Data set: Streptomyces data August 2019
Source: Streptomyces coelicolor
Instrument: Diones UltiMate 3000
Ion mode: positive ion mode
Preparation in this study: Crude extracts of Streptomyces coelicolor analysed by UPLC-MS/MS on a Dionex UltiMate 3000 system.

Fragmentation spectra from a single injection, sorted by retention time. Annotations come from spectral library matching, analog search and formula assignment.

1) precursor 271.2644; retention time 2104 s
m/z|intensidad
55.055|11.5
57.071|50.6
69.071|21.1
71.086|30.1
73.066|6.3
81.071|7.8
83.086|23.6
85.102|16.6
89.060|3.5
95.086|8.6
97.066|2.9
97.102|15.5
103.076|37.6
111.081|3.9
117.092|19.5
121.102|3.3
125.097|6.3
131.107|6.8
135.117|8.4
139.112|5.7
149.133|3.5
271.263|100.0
Ion C17H35O2+, likely [M+H]+ of C17H34O2; structure open. Likely class: Fatty Acyls.
Ranked candidates for C17H34O2 [M+H]+: 0.38 Methyl hexadecanoate, CCCCCCCCCCCCCCCC(=O)OC | 0.62 something else
Peak formulas, by exact mass: 271.263 C17H35O2+ precursor | 149.133 C11H17+ loss of C6H18O2 | 139.112 C9H15O+ loss of C8H20O | 135.117 C10H15+ loss of C7H20O2 | 131.107 C7H15O2+ loss of C10H20 | 125.097 C8H13O+ loss of C9H22O | 121.102 C9H13+ loss of C8H22O2 | 117.092 C6H13O2+ loss of C11H22 | 111.081 C7H11O+ loss of C10H24O | 103.076 C5H11O2+ loss of C12H24 | 97.102 C7H13+ loss of C10H22O2 | 97.066 C6H9O+ loss of C11H26O | 95.086 C7H11+ loss of C10H24O2 | 85.102 C6H13+ loss of C11H22O2 | 83.086 C6H11+ loss of C11H24O2 | 81.071 C6H9+ loss of C11H26O2 | 73.066 C4H9O+ loss of C13H26O | 71.086 C5H11+ | 69.071 C5H9+ | 57.071 C4H9+ | 55.055 C4H7+

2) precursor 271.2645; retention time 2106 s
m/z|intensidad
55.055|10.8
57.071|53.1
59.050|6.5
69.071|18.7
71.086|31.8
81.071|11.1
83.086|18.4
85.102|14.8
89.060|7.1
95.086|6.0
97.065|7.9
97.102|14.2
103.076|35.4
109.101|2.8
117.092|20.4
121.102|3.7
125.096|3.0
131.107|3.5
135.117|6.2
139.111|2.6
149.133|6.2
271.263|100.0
Ion C17H35O2+, likely [M+H]+ of C17H34O2; structure open. Likely class: Fatty Acyls.
Ranked candidates for C17H34O2 [M+H]+: 0.38 Methyl hexadecanoate, CCCCCCCCCCCCCCCC(=O)OC | 0.62 something else
Peak formulas, by exact mass: 271.263 C17H35O2+ precursor | 149.133 C11H17+ loss of C6H18O2 | 135.117 C10H15+ loss of C7H20O2 | 131.107 C7H15O2+ loss of C10H20 | 125.096 C8H13O+ loss of C9H22O | 121.102 C9H13+ loss of C8H22O2 | 117.092 C6H13O2+ loss of C11H22 | 109.101 C8H13+ loss of C9H22O2 | 103.076 C5H11O2+ loss of C12H24 | 97.102 C7H13+ loss of C10H22O2 | 97.065 C6H9O+ loss of C11H26O | 95.086 C7H11+ loss of C10H24O2 | 85.102 C6H13+ loss of C11H22O2 | 83.086 C6H11+ loss of C11H24O2 | 81.071 C6H9+ loss of C11H26O2 | 71.086 C5H11+ | 69.071 C5H9+ | 59.050 C3H7O+ | 57.071 C4H9+ | 55.055 C4H7+

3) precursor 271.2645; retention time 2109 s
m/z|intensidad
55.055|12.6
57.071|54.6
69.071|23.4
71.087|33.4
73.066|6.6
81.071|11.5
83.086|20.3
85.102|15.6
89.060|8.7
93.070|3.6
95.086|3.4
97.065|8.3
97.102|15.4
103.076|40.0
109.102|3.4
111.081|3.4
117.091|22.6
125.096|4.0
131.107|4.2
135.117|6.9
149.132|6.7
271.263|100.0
Ion C17H35O2+, likely [M+H]+ of C17H34O2; structure open. Likely class: Fatty Acyls.
Ranked candidates for C17H34O2 [M+H]+: 0.38 Methyl hexadecanoate, CCCCCCCCCCCCCCCC(=O)OC | 0.62 something else
Peak formulas, by exact mass: 271.263 C17H35O2+ precursor | 149.132 C11H17+ loss of C6H18O2 | 135.117 C10H15+ loss of C7H20O2 | 131.107 C7H15O2+ loss of C10H20 | 125.096 C8H13O+ loss of C9H22O | 117.091 C6H13O2+ loss of C11H22 | 111.081 C7H11O+ loss of C10H24O | 109.102 C8H13+ loss of C9H22O2 | 103.076 C5H11O2+ loss of C12H24 | 97.102 C7H13+ loss of C10H22O2 | 97.065 C6H9O+ loss of C11H26O | 95.086 C7H11+ loss of C10H24O2 | 93.070 C7H9+ loss of C10H26O2 | 85.102 C6H13+ loss of C11H22O2 | 83.086 C6H11+ loss of C11H24O2 | 81.071 C6H9+ loss of C11H26O2 | 73.066 C4H9O+ loss of C13H26O | 71.087 C5H11+ | 69.071 C5H9+ | 57.071 C4H9+ | 55.055 C4H7+

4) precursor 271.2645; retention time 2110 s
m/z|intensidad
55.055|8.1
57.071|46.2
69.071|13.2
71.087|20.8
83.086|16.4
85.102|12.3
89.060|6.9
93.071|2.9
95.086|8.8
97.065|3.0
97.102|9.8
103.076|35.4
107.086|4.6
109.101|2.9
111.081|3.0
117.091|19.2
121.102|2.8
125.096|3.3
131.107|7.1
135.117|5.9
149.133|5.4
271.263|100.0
Ion C17H35O2+, likely [M+H]+ of C17H34O2; structure open. Likely class: Fatty Acyls.
Ranked candidates for C17H34O2 [M+H]+: 0.38 Methyl hexadecanoate, CCCCCCCCCCCCCCCC(=O)OC | 0.62 something else
Peak formulas, by exact mass: 271.263 C17H35O2+ precursor | 149.133 C11H17+ loss of C6H18O2 | 135.117 C10H15+ loss of C7H20O2 | 131.107 C7H15O2+ loss of C10H20 | 125.096 C8H13O+ loss of C9H22O | 121.102 C9H13+ loss of C8H22O2 | 117.091 C6H13O2+ loss of C11H22 | 111.081 C7H11O+ loss of C10H24O | 109.101 C8H13+ loss of C9H22O2 | 107.086 C8H11+ loss of C9H24O2 | 103.076 C5H11O2+ loss of C12H24 | 97.102 C7H13+ loss of C10H22O2 | 97.065 C6H9O+ loss of C11H26O | 95.086 C7H11+ loss of C10H24O2 | 93.071 C7H9+ loss of C10H26O2 | 85.102 C6H13+ loss of C11H22O2 | 83.086 C6H11+ loss of C11H24O2 | 71.087 C5H11+ | 69.071 C5H9+ | 57.071 C4H9+ | 55.055 C4H7+

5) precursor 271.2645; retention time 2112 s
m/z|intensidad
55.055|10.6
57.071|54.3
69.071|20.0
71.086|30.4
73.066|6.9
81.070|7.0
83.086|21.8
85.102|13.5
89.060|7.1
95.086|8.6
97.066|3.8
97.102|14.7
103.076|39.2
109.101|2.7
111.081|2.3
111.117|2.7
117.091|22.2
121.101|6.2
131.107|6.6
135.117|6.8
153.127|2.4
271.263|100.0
Ion C17H35O2+, likely [M+H]+ of C17H34O2; structure open. Likely class: Fatty Acyls.
Ranked candidates for C17H34O2 [M+H]+: 0.38 Methyl hexadecanoate, CCCCCCCCCCCCCCCC(=O)OC | 0.62 something else
Peak formulas, by exact mass: 271.263 C17H35O2+ precursor | 135.117 C10H15+ loss of C7H20O2 | 131.107 C7H15O2+ loss of C10H20 | 121.101 C9H13+ loss of C8H22O2 | 117.091 C6H13O2+ loss of C11H22 | 111.117 C8H15+ loss of C9H20O2 | 111.081 C7H11O+ loss of C10H24O | 109.101 C8H13+ loss of C9H22O2 | 103.076 C5H11O2+ loss of C12H24 | 97.102 C7H13+ loss of C10H22O2 | 97.066 C6H9O+ loss of C11H26O | 95.086 C7H11+ loss of C10H24O2 | 85.102 C6H13+ loss of C11H22O2 | 83.086 C6H11+ loss of C11H24O2 | 81.070 C6H9+ loss of C11H26O2 | 73.066 C4H9O+ loss of C13H26O | 71.086 C5H11+ | 69.071 C5H9+ | 57.071 C4H9+ | 55.055 C4H7+

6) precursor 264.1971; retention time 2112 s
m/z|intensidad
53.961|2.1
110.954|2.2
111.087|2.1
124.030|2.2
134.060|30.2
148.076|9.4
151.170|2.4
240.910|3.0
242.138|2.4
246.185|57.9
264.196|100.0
No annotation.

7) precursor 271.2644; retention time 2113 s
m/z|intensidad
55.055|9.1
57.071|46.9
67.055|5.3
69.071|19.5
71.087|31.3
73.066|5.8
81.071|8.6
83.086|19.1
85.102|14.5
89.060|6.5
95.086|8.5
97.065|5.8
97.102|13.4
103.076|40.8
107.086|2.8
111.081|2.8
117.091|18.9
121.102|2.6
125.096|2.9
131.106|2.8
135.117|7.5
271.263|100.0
Ion C17H35O2+, likely [M+H]+ of C17H34O2; structure open. Likely class: Fatty Acyls.
Ranked candidates for C17H34O2 [M+H]+: 0.38 Methyl hexadecanoate, CCCCCCCCCCCCCCCC(=O)OC | 0.62 something else
Peak formulas, by exact mass: 271.263 C17H35O2+ precursor | 135.117 C10H15+ loss of C7H20O2 | 125.096 C8H13O+ loss of C9H22O | 121.102 C9H13+ loss of C8H22O2 | 117.091 C6H13O2+ loss of C11H22 | 111.081 C7H11O+ loss of C10H24O | 107.086 C8H11+ loss of C9H24O2 | 103.076 C5H11O2+ loss of C12H24 | 97.102 C7H13+ loss of C10H22O2 | 97.065 C6H9O+ loss of C11H26O | 95.086 C7H11+ loss of C10H24O2 | 85.102 C6H13+ loss of C11H22O2 | 83.086 C6H11+ loss of C11H24O2 | 81.071 C6H9+ loss of C11H26O2 | 73.066 C4H9O+ loss of C13H26O | 71.087 C5H11+ | 69.071 C5H9+ | 67.055 C5H7+ | 57.071 C4H9+ | 55.055 C4H7+

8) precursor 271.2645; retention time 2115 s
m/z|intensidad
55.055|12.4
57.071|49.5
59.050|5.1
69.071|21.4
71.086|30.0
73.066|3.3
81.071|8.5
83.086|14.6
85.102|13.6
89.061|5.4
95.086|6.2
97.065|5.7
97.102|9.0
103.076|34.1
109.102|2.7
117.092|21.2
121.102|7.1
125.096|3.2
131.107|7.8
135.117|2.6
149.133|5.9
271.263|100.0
Ion C17H35O2+, likely [M+H]+ of C17H34O2; structure open. Likely class: Fatty Acyls.
Ranked candidates for C17H34O2 [M+H]+: 0.38 Methyl hexadecanoate, CCCCCCCCCCCCCCCC(=O)OC | 0.62 something else
Peak formulas, by exact mass: 271.263 C17H35O2+ precursor | 149.133 C11H17+ loss of C6H18O2 | 135.117 C10H15+ loss of C7H20O2 | 131.107 C7H15O2+ loss of C10H20 | 125.096 C8H13O+ loss of C9H22O | 121.102 C9H13+ loss of C8H22O2 | 117.092 C6H13O2+ loss of C11H22 | 109.102 C8H13+ loss of C9H22O2 | 103.076 C5H11O2+ loss of C12H24 | 97.102 C7H13+ loss of C10H22O2 | 97.065 C6H9O+ loss of C11H26O | 95.086 C7H11+ loss of C10H24O2 | 85.102 C6H13+ loss of C11H22O2 | 83.086 C6H11+ loss of C11H24O2 | 81.071 C6H9+ loss of C11H26O2 | 73.066 C4H9O+ loss of C13H26O | 71.086 C5H11+ | 69.071 C5H9+ | 59.050 C3H7O+ | 57.071 C4H9+ | 55.055 C4H7+

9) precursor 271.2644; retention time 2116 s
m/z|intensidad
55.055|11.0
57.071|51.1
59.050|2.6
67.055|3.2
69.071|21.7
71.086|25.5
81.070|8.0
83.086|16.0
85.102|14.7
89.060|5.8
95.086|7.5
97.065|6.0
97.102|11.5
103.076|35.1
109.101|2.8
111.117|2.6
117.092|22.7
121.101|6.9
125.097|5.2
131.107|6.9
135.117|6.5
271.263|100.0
Ion C17H35O2+, likely [M+H]+ of C17H34O2; structure open. Likely class: Fatty Acyls.
Ranked candidates for C17H34O2 [M+H]+: 0.38 Methyl hexadecanoate, CCCCCCCCCCCCCCCC(=O)OC | 0.62 something else
Peak formulas, by exact mass: 271.263 C17H35O2+ precursor | 135.117 C10H15+ loss of C7H20O2 | 131.107 C7H15O2+ loss of C10H20 | 125.097 C8H13O+ loss of C9H22O | 121.101 C9H13+ loss of C8H22O2 | 117.092 C6H13O2+ loss of C11H22 | 111.117 C8H15+ loss of C9H20O2 | 109.101 C8H13+ loss of C9H22O2 | 103.076 C5H11O2+ loss of C12H24 | 97.102 C7H13+ loss of C10H22O2 | 97.065 C6H9O+ loss of C11H26O | 95.086 C7H11+ loss of C10H24O2 | 85.102 C6H13+ loss of C11H22O2 | 83.086 C6H11+ loss of C11H24O2 | 81.070 C6H9+ loss of C11H26O2 | 71.086 C5H11+ | 69.071 C5H9+ | 67.055 C5H7+ | 59.050 C3H7O+ | 57.071 C4H9+ | 55.055 C4H7+

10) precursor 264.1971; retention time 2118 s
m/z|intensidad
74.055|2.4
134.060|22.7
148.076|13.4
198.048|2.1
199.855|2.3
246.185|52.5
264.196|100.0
No confident match or formula.

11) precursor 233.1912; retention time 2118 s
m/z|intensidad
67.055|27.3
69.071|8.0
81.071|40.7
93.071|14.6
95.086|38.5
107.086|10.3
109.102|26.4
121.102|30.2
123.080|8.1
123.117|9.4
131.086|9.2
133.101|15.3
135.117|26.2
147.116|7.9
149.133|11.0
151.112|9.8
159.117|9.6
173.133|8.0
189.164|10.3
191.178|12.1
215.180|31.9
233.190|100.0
Composition C16H25O+; not identified further.
Peak formulas, by exact mass: 233.190 C16H25O+ precursor | 173.133 C13H17+ loss of C3H8O | 159.117 C12H15+ loss of C4H10O | 151.112 C10H15O+ loss of C6H10 | 149.133 C11H17+ loss of C5H8O | 135.117 C10H15+ loss of C6H10O | 133.101 C10H13+ loss of C6H12O | 131.086 C10H11+ loss of C6H14O | 123.117 C9H15+ loss of C7H10O | 123.080 C8H11O+ loss of C8H14 | 121.102 C9H13+ loss of C7H12O | 109.102 C8H13+ loss of C8H12O | 107.086 C8H11+ loss of C8H14O | 95.086 C7H11+ loss of C9H14O | 93.071 C7H9+ loss of C9H16O | 81.071 C6H9+ loss of C10H16O | 69.071 C5H9+ loss of C11H16O | 67.055 C5H7+ loss of C11H18O

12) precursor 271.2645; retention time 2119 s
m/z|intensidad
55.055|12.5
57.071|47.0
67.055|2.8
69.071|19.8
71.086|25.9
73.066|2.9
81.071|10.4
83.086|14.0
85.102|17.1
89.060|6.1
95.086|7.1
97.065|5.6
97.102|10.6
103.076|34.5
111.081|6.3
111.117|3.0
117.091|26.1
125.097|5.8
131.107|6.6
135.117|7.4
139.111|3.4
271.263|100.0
Ion C17H35O2+, likely [M+H]+ of C17H34O2; structure open. Likely class: Fatty Acyls.
Ranked candidates for C17H34O2 [M+H]+: 0.38 Methyl hexadecanoate, CCCCCCCCCCCCCCCC(=O)OC | 0.62 something else
Peak formulas, by exact mass: 271.263 C17H35O2+ precursor | 135.117 C10H15+ loss of C7H20O2 | 131.107 C7H15O2+ loss of C10H20 | 125.097 C8H13O+ loss of C9H22O | 117.091 C6H13O2+ loss of C11H22 | 111.117 C8H15+ loss of C9H20O2 | 111.081 C7H11O+ loss of C10H24O | 103.076 C5H11O2+ loss of C12H24 | 97.102 C7H13+ loss of C10H22O2 | 97.065 C6H9O+ loss of C11H26O | 95.086 C7H11+ loss of C10H24O2 | 85.102 C6H13+ loss of C11H22O2 | 83.086 C6H11+ loss of C11H24O2 | 81.071 C6H9+ loss of C11H26O2 | 73.066 C4H9O+ loss of C13H26O | 71.086 C5H11+ | 69.071 C5H9+ | 67.055 C5H7+ | 57.071 C4H9+ | 55.055 C4H7+

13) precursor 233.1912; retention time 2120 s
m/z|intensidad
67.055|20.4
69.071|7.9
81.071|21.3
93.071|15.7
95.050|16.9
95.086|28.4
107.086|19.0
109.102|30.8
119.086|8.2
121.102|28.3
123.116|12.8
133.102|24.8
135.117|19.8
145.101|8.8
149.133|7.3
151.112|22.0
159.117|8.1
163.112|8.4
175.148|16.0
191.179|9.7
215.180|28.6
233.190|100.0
Composition C16H25O+; not identified further.
Peak formulas, by exact mass: 233.190 C16H25O+ precursor | 215.180 C16H23+ loss of H2O | 175.148 C13H19+ loss of C3H6O | 163.112 C11H15O+ loss of C5H10 | 159.117 C12H15+ loss of C4H10O | 151.112 C10H15O+ loss of C6H10 | 149.133 C11H17+ loss of C5H8O | 145.101 C11H13+ loss of C5H12O | 135.117 C10H15+ loss of C6H10O | 133.102 C10H13+ loss of C6H12O | 121.102 C9H13+ loss of C7H12O | 119.086 C9H11+ loss of C7H14O | 109.102 C8H13+ loss of C8H12O | 107.086 C8H11+ loss of C8H14O | 95.086 C7H11+ loss of C9H14O | 95.050 C6H7O+ loss of C10H18 | 93.071 C7H9+ loss of C9H16O | 81.071 C6H9+ loss of C10H16O | 69.071 C5H9+ loss of C11H16O | 67.055 C5H7+ loss of C11H18O

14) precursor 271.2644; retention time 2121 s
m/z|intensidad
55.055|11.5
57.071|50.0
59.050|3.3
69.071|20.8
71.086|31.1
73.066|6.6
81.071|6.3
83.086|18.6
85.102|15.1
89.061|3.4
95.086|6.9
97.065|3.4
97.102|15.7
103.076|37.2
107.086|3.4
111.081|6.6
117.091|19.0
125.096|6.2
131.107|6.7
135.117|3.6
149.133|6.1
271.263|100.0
Ion C17H35O2+, likely [M+H]+ of C17H34O2; structure open. Likely class: Fatty Acyls.
Ranked candidates for C17H34O2 [M+H]+: 0.38 Methyl hexadecanoate, CCCCCCCCCCCCCCCC(=O)OC | 0.62 something else
Peak formulas, by exact mass: 271.263 C17H35O2+ precursor | 149.133 C11H17+ loss of C6H18O2 | 135.117 C10H15+ loss of C7H20O2 | 131.107 C7H15O2+ loss of C10H20 | 125.096 C8H13O+ loss of C9H22O | 117.091 C6H13O2+ loss of C11H22 | 111.081 C7H11O+ loss of C10H24O | 107.086 C8H11+ loss of C9H24O2 | 103.076 C5H11O2+ loss of C12H24 | 97.102 C7H13+ loss of C10H22O2 | 97.065 C6H9O+ loss of C11H26O | 95.086 C7H11+ loss of C10H24O2 | 85.102 C6H13+ loss of C11H22O2 | 83.086 C6H11+ loss of C11H24O2 | 81.071 C6H9+ loss of C11H26O2 | 73.066 C4H9O+ loss of C13H26O | 71.086 C5H11+ | 69.071 C5H9+ | 59.050 C3H7O+ | 57.071 C4H9+ | 55.055 C4H7+

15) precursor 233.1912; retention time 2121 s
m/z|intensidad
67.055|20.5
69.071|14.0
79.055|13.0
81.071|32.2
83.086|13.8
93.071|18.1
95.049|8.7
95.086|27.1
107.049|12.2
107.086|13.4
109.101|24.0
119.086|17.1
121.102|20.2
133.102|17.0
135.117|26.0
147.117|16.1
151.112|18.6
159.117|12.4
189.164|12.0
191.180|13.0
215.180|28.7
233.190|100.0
Composition C16H25O+; not identified further.
Peak formulas, by exact mass: 233.190 C16H25O+ precursor | 191.180 C14H23+ loss of C2H2O | 159.117 C12H15+ loss of C4H10O | 151.112 C10H15O+ loss of C6H10 | 147.117 C11H15+ loss of C5H10O | 135.117 C10H15+ loss of C6H10O | 133.102 C10H13+ loss of C6H12O | 121.102 C9H13+ loss of C7H12O | 119.086 C9H11+ loss of C7H14O | 109.101 C8H13+ loss of C8H12O | 107.086 C8H11+ loss of C8H14O | 107.049 C7H7O+ loss of C9H18 | 95.086 C7H11+ loss of C9H14O | 95.049 C6H7O+ loss of C10H18 | 93.071 C7H9+ loss of C9H16O | 83.086 C6H11+ loss of C10H14O | 81.071 C6H9+ loss of C10H16O | 79.055 C6H7+ loss of C10H18O | 69.071 C5H9+ loss of C11H16O | 67.055 C5H7+ loss of C11H18O

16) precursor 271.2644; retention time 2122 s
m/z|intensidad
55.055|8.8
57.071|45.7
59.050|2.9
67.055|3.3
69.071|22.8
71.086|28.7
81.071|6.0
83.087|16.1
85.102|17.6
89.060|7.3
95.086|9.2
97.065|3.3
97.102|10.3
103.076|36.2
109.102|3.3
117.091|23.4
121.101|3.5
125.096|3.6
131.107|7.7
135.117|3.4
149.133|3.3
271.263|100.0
Ion C17H35O2+, likely [M+H]+ of C17H34O2; structure open. Likely class: Fatty Acyls.
Ranked candidates for C17H34O2 [M+H]+: 0.38 Methyl hexadecanoate, CCCCCCCCCCCCCCCC(=O)OC | 0.62 something else
Peak formulas, by exact mass: 271.263 C17H35O2+ precursor | 149.133 C11H17+ loss of C6H18O2 | 135.117 C10H15+ loss of C7H20O2 | 131.107 C7H15O2+ loss of C10H20 | 125.096 C8H13O+ loss of C9H22O | 121.101 C9H13+ loss of C8H22O2 | 117.091 C6H13O2+ loss of C11H22 | 109.102 C8H13+ loss of C9H22O2 | 103.076 C5H11O2+ loss of C12H24 | 97.102 C7H13+ loss of C10H22O2 | 97.065 C6H9O+ loss of C11H26O | 95.086 C7H11+ loss of C10H24O2 | 85.102 C6H13+ loss of C11H22O2 | 83.087 C6H11+ loss of C11H24O2 | 81.071 C6H9+ loss of C11H26O2 | 71.086 C5H11+ | 69.071 C5H9+ | 67.055 C5H7+ | 59.050 C3H7O+ | 57.071 C4H9+ | 55.055 C4H7+

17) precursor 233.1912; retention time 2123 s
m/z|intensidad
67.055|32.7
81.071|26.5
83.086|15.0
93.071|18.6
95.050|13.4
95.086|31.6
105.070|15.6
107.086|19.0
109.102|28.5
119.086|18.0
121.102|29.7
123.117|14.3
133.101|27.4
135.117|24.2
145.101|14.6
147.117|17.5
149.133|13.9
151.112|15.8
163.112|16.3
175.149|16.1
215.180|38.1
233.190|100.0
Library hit: Sclareolide; C16H26O2; [M+H-H2O]+; C12(C)CCCC(C)(C)C1CCC1(C)OC(=O)CC12. Belongs to Organoheterocyclic compounds / Naphthofurans.
Peak formulas, by exact mass: 233.190 C16H25O+ precursor | 215.180 C16H23+ loss of H2O | 175.149 C13H19+ loss of C3H6O | 163.112 C11H15O+ loss of C5H10 | 149.133 C11H17+ loss of C5H8O | 147.117 C11H15+ loss of C5H10O | 145.101 C11H13+ loss of C5H12O | 135.117 C10H15+ loss of C6H10O | 133.101 C10H13+ loss of C6H12O | 123.117 C9H15+ loss of C7H10O | 121.102 C9H13+ loss of C7H12O | 119.086 C9H11+ loss of C7H14O | 109.102 C8H13+ loss of C8H12O | 107.086 C8H11+ loss of C8H14O | 105.070 C8H9+ loss of C8H16O | 95.086 C7H11+ loss of C9H14O | 93.071 C7H9+ loss of C9H16O | 83.086 C6H11+ loss of C10H14O | 81.071 C6H9+ loss of C10H16O | 67.055 C5H7+ loss of C11H18O

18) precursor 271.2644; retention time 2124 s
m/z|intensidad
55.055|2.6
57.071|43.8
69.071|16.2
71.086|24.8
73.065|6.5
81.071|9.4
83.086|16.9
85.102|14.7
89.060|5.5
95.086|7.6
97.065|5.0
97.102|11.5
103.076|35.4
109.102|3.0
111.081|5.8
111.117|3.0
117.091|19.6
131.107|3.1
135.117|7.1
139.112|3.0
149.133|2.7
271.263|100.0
Ion C17H35O2+, likely [M+H]+ of C17H34O2; structure open. Likely class: Fatty Acyls.
Ranked candidates for C17H34O2 [M+H]+: 0.38 Methyl hexadecanoate, CCCCCCCCCCCCCCCC(=O)OC | 0.62 something else
Peak formulas, by exact mass: 271.263 C17H35O2+ precursor | 149.133 C11H17+ loss of C6H18O2 | 139.112 C9H15O+ loss of C8H20O | 135.117 C10H15+ loss of C7H20O2 | 131.107 C7H15O2+ loss of C10H20 | 117.091 C6H13O2+ loss of C11H22 | 111.117 C8H15+ loss of C9H20O2 | 111.081 C7H11O+ loss of C10H24O | 109.102 C8H13+ loss of C9H22O2 | 103.076 C5H11O2+ loss of C12H24 | 97.102 C7H13+ loss of C10H22O2 | 97.065 C6H9O+ loss of C11H26O | 95.086 C7H11+ loss of C10H24O2 | 85.102 C6H13+ loss of C11H22O2 | 83.086 C6H11+ loss of C11H24O2 | 81.071 C6H9+ loss of C11H26O2 | 73.065 C4H9O+ loss of C13H26O | 71.086 C5H11+ | 69.071 C5H9+ | 57.071 C4H9+ | 55.055 C4H7+

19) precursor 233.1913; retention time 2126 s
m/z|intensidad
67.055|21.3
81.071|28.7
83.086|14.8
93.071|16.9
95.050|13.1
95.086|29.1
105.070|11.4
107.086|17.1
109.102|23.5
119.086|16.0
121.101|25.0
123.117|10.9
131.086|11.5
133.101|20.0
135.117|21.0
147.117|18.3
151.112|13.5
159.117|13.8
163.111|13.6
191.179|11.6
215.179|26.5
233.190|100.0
Composition C16H25O+; not identified further.
Peak formulas, by exact mass: 233.190 C16H25O+ precursor | 159.117 C12H15+ loss of C4H10O | 135.117 C10H15+ loss of C6H10O | 133.101 C10H13+ loss of C6H12O | 131.086 C10H11+ loss of C6H14O | 123.117 C9H15+ loss of C7H10O | 121.101 C9H13+ loss of C7H12O | 119.086 C9H11+ loss of C7H14O | 109.102 C8H13+ loss of C8H12O | 107.086 C8H11+ loss of C8H14O | 105.070 C8H9+ loss of C8H16O | 95.086 C7H11+ loss of C9H14O | 95.050 C6H7O+ loss of C10H18 | 93.071 C7H9+ loss of C9H16O | 83.086 C6H11+ loss of C10H14O | 81.071 C6H9+ loss of C10H16O | 67.055 C5H7+ loss of C11H18O

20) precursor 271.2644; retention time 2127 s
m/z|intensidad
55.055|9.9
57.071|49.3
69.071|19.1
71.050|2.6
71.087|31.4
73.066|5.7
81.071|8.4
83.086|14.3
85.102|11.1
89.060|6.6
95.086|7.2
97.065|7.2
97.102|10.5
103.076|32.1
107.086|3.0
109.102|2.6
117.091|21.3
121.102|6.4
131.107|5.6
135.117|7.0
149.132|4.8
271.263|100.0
Ion C17H35O2+, likely [M+H]+ of C17H34O2; structure open. Likely class: Fatty Acyls.
Ranked candidates for C17H34O2 [M+H]+: 0.38 Methyl hexadecanoate, CCCCCCCCCCCCCCCC(=O)OC | 0.62 something else
Peak formulas, by exact mass: 271.263 C17H35O2+ precursor | 149.132 C11H17+ loss of C6H18O2 | 135.117 C10H15+ loss of C7H20O2 | 131.107 C7H15O2+ loss of C10H20 | 121.102 C9H13+ loss of C8H22O2 | 117.091 C6H13O2+ loss of C11H22 | 109.102 C8H13+ loss of C9H22O2 | 107.086 C8H11+ loss of C9H24O2 | 103.076 C5H11O2+ loss of C12H24 | 97.102 C7H13+ loss of C10H22O2 | 97.065 C6H9O+ loss of C11H26O | 95.086 C7H11+ loss of C10H24O2 | 85.102 C6H13+ loss of C11H22O2 | 83.086 C6H11+ loss of C11H24O2 | 81.071 C6H9+ loss of C11H26O2 | 73.066 C4H9O+ loss of C13H26O | 71.087 C5H11+ | 71.050 C4H7O+ | 69.071 C5H9+ | 57.071 C4H9+ | 55.055 C4H7+

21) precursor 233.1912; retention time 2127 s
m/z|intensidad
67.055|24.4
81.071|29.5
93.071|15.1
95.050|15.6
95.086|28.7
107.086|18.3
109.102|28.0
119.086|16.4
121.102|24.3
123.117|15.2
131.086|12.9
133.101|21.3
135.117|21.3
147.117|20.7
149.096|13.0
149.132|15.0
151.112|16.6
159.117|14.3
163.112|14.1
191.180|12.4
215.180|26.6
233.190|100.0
Composition C16H25O+; not identified further.
Peak formulas, by exact mass: 233.190 C16H25O+ precursor | 215.180 C16H23+ loss of H2O | 191.180 C14H23+ loss of C2H2O | 159.117 C12H15+ loss of C4H10O | 151.112 C10H15O+ loss of C6H10 | 149.096 C10H13O+ loss of C6H12 | 147.117 C11H15+ loss of C5H10O | 135.117 C10H15+ loss of C6H10O | 133.101 C10H13+ loss of C6H12O | 131.086 C10H11+ loss of C6H14O | 123.117 C9H15+ loss of C7H10O | 121.102 C9H13+ loss of C7H12O | 119.086 C9H11+ loss of C7H14O | 109.102 C8H13+ loss of C8H12O | 107.086 C8H11+ loss of C8H14O | 95.086 C7H11+ loss of C9H14O | 95.050 C6H7O+ loss of C10H18 | 93.071 C7H9+ loss of C9H16O | 81.071 C6H9+ loss of C10H16O | 67.055 C5H7+ loss of C11H18O

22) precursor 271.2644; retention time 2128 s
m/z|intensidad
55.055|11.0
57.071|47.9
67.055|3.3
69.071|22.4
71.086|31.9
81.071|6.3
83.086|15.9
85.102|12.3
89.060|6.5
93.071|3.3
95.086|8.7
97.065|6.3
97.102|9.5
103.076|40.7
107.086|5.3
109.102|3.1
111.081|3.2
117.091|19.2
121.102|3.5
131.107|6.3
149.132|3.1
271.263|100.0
Ion C17H35O2+, likely [M+H]+ of C17H34O2; structure open. Likely class: Fatty Acyls.
Ranked candidates for C17H34O2 [M+H]+: 0.38 Methyl hexadecanoate, CCCCCCCCCCCCCCCC(=O)OC | 0.62 something else
Peak formulas, by exact mass: 271.263 C17H35O2+ precursor | 131.107 C7H15O2+ loss of C10H20 | 121.102 C9H13+ loss of C8H22O2 | 117.091 C6H13O2+ loss of C11H22 | 111.081 C7H11O+ loss of C10H24O | 109.102 C8H13+ loss of C9H22O2 | 107.086 C8H11+ loss of C9H24O2 | 103.076 C5H11O2+ loss of C12H24 | 97.102 C7H13+ loss of C10H22O2 | 97.065 C6H9O+ loss of C11H26O | 95.086 C7H11+ loss of C10H24O2 | 93.071 C7H9+ loss of C10H26O2 | 85.102 C6H13+ loss of C11H22O2 | 83.086 C6H11+ loss of C11H24O2 | 81.071 C6H9+ loss of C11H26O2 | 71.086 C5H11+ | 69.071 C5H9+ | 67.055 C5H7+ | 57.071 C4H9+ | 55.055 C4H7+

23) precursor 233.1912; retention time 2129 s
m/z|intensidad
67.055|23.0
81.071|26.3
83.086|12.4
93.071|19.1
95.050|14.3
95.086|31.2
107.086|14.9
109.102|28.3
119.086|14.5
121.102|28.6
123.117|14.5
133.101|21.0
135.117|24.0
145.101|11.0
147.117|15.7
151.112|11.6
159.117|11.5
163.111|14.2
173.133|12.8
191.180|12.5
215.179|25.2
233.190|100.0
Composition C16H25O+; not identified further.
Peak formulas, by exact mass: 233.190 C16H25O+ precursor | 191.180 C14H23+ loss of C2H2O | 173.133 C13H17+ loss of C3H8O | 159.117 C12H15+ loss of C4H10O | 151.112 C10H15O+ loss of C6H10 | 147.117 C11H15+ loss of C5H10O | 145.101 C11H13+ loss of C5H12O | 135.117 C10H15+ loss of C6H10O | 133.101 C10H13+ loss of C6H12O | 123.117 C9H15+ loss of C7H10O | 121.102 C9H13+ loss of C7H12O | 119.086 C9H11+ loss of C7H14O | 109.102 C8H13+ loss of C8H12O | 107.086 C8H11+ loss of C8H14O | 95.086 C7H11+ loss of C9H14O | 95.050 C6H7O+ loss of C10H18 | 93.071 C7H9+ loss of C9H16O | 83.086 C6H11+ loss of C10H14O | 81.071 C6H9+ loss of C10H16O | 67.055 C5H7+ loss of C11H18O

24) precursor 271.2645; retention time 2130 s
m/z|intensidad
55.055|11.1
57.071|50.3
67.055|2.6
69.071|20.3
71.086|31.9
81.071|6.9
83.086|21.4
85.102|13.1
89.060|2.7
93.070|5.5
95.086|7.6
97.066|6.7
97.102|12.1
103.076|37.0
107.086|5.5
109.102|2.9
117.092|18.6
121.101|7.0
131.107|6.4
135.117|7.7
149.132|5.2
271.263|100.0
Ion C17H35O2+, likely [M+H]+ of C17H34O2; structure open. Likely class: Fatty Acyls.
Ranked candidates for C17H34O2 [M+H]+: 0.38 Methyl hexadecanoate, CCCCCCCCCCCCCCCC(=O)OC | 0.62 something else
Peak formulas, by exact mass: 271.263 C17H35O2+ precursor | 149.132 C11H17+ loss of C6H18O2 | 135.117 C10H15+ loss of C7H20O2 | 131.107 C7H15O2+ loss of C10H20 | 121.101 C9H13+ loss of C8H22O2 | 117.092 C6H13O2+ loss of C11H22 | 109.102 C8H13+ loss of C9H22O2 | 107.086 C8H11+ loss of C9H24O2 | 103.076 C5H11O2+ loss of C12H24 | 97.102 C7H13+ loss of C10H22O2 | 97.066 C6H9O+ loss of C11H26O | 95.086 C7H11+ loss of C10H24O2 | 93.070 C7H9+ loss of C10H26O2 | 85.102 C6H13+ loss of C11H22O2 | 83.086 C6H11+ loss of C11H24O2 | 81.071 C6H9+ loss of C11H26O2 | 71.086 C5H11+ | 69.071 C5H9+ | 67.055 C5H7+ | 57.071 C4H9+ | 55.055 C4H7+

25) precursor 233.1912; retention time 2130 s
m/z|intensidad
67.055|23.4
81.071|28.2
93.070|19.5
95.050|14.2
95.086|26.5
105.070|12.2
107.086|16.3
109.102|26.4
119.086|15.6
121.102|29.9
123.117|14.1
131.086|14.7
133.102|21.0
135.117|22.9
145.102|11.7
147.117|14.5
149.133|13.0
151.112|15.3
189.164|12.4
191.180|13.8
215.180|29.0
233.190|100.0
Composition C16H25O+; not identified further.
Peak formulas, by exact mass: 233.190 C16H25O+ precursor | 191.180 C14H23+ loss of C2H2O | 151.112 C10H15O+ loss of C6H10 | 149.133 C11H17+ loss of C5H8O | 147.117 C11H15+ loss of C5H10O | 145.102 C11H13+ loss of C5H12O | 135.117 C10H15+ loss of C6H10O | 133.102 C10H13+ loss of C6H12O | 131.086 C10H11+ loss of C6H14O | 123.117 C9H15+ loss of C7H10O | 121.102 C9H13+ loss of C7H12O | 119.086 C9H11+ loss of C7H14O | 109.102 C8H13+ loss of C8H12O | 107.086 C8H11+ loss of C8H14O | 105.070 C8H9+ loss of C8H16O | 95.086 C7H11+ loss of C9H14O | 95.050 C6H7O+ loss of C10H18 | 93.070 C7H9+ loss of C9H16O | 81.071 C6H9+ loss of C10H16O | 67.055 C5H7+ loss of C11H18O
